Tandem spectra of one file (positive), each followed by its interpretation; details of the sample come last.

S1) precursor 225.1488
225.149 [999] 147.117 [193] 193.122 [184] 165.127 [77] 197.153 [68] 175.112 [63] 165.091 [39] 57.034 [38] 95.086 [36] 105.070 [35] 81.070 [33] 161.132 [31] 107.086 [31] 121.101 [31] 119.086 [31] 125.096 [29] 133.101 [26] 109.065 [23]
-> Composition C13H21O3+; not identified further. (p = 1.00). Eluted at 7.5 min.
Assigned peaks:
225.149: C13H21O3+ (precursor)
197.153: C12H21O2+
193.122: C12H17O2+
175.112: C12H15O+
165.127: C11H17O+
165.091: C10H13O2+
161.132: C12H17+
147.117: C11H15+
133.101: C10H13+
125.096: C8H13O+
121.101: C9H13+
119.086: C9H11+
109.065: C7H9O+
107.086: C8H11+
105.070: C8H9+
95.086: C7H11+
81.070: C6H9+
57.034: C3H5O+

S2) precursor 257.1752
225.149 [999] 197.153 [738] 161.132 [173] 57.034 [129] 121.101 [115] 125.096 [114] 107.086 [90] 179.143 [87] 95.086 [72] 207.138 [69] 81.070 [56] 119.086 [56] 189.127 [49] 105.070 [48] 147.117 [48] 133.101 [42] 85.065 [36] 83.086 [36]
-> C14H25O4+; most likely C14H24O4 as [M+H]+. No structure assigned. (p = 0.92). Eluted at 7.5 min.
Assigned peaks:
225.149: C13H21O3+
207.138: C13H19O2+
197.153: C12H21O2+
189.127: C13H17O+
179.143: C12H19O+
161.132: C12H17+
147.117: C11H15+
133.101: C10H13+
125.096: C8H13O+
121.101: C9H13+
119.086: C9H11+
107.086: C8H11+
105.070: C8H9+
95.086: C7H11+
81.070: C6H9+
57.034: C3H5O+

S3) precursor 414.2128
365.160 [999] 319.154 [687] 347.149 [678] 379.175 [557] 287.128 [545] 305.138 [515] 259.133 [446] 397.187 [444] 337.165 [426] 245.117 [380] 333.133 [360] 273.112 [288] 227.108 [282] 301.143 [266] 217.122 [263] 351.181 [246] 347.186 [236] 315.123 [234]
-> C20H32NO8+; most likely C20H28O8 as [M+NH4]+. No structure assigned. (p = 0.96). Eluted at 7.4 min.
Assigned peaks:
397.187: C20H29O8+
379.175: C20H27O7+
365.160: C19H25O7+
351.181: C19H27O6+
347.149: C19H23O6+
337.165: C18H25O6+
333.133: C18H21O6+
319.154: C18H23O5+
315.123: C18H19O5+
305.138: C17H21O5+
301.143: C18H21O4+
287.128: C17H19O4+
227.108: C15H15O2+
217.122: C14H17O2+

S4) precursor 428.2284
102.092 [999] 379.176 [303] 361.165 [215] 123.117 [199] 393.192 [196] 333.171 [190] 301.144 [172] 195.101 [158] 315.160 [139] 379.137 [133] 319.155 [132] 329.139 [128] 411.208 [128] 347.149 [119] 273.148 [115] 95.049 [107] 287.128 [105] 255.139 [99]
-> Composition C21H34NO8+; not identified further. (p = 0.94). Eluted at 7.4 min.
Assigned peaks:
393.192: C21H29O7+
379.176: C20H27O7+
361.165: C20H25O6+
347.149: C19H23O6+
333.171: C19H25O5+
329.139: C19H21O5+
319.155: C18H23O5+
315.160: C19H23O4+
301.144: C18H21O4+
195.101: C11H15O3+
123.117: C9H15+
95.049: C6H7O+

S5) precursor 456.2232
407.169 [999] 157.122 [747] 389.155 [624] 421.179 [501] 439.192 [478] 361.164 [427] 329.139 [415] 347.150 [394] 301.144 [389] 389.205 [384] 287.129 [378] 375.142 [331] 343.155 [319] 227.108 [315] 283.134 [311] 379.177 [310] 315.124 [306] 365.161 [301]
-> Composition C22H34NO9+; not identified further. (p = 1.00). Eluted at 7.5 min.
Assigned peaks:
407.169: C21H27O8+
389.205: C18H31NO8+•
379.177: C20H27O7+
375.142: C20H23O7+
365.161: C19H25O7+
361.164: C20H25O6+
347.150: C19H23O6+
343.155: C20H23O5+
329.139: C19H21O5+
227.108: C15H15O2+
157.122: C9H17O2+

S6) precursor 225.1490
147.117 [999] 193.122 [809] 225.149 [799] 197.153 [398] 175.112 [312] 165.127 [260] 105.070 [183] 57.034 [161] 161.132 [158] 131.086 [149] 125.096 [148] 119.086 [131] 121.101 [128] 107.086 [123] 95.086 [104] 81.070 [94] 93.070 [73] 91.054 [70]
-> Composition C13H21O3+; not identified further. (p = 1.00). Eluted at 7.4 min.
Assigned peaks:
225.149: C13H21O3+ (precursor)
197.153: C12H21O2+
193.122: C12H17O2+
175.112: C12H15O+
165.127: C11H17O+
161.132: C12H17+
147.117: C11H15+
131.086: C10H11+
125.096: C8H13O+
121.101: C9H13+
119.086: C9H11+
107.086: C8H11+
105.070: C8H9+
95.086: C7H11+
93.070: C7H9+
91.054: C7H7+
81.070: C6H9+
57.034: C3H5O+

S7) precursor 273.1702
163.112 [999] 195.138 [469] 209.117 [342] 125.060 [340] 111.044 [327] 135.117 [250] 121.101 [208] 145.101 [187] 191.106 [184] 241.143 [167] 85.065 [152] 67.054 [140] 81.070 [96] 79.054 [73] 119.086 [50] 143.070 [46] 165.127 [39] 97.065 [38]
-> C14H25O5+; most likely C14H24O5 as [M+H]+. No structure assigned. (p = 0.97). Eluted at 7.5 min.
Assigned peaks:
241.143: C13H21O4+
209.117: C12H17O3+
195.138: C12H19O2+
191.106: C12H15O2+
163.112: C11H15O+
145.101: C11H13+
143.070: C7H11O3+
135.117: C10H15+
125.060: C7H9O2+
121.101: C9H13+
119.086: C9H11+
111.044: C6H7O2+
85.065: C5H9O+
81.070: C6H9+
79.054: C6H7+
67.054: C5H7+

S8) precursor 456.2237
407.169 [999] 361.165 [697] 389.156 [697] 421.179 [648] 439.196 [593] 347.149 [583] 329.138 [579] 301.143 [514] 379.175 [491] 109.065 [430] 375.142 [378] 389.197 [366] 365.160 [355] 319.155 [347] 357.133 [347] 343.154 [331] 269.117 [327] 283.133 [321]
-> C22H34NO9+; most likely C22H30O9 as [M+NH4]+. No structure assigned. (p = 0.96). Eluted at 7.5 min.
Assigned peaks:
439.196: C22H31O9+
407.169: C21H27O8+
379.175: C20H27O7+
365.160: C19H25O7+
361.165: C20H25O6+
357.133: C20H21O6+
347.149: C19H23O6+
343.154: C20H23O5+
329.138: C19H21O5+
319.155: C18H23O5+
109.065: C7H9O+

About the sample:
Listed for the study as a whole: environmental samples, Synechococcus
MS platform: Q Exactive
Material: marine DOM extract only
Method: positive mode, Q Exactive, MS2 DDA
Data set: DOM LCMS Interlab Ring Trial - Lab 2
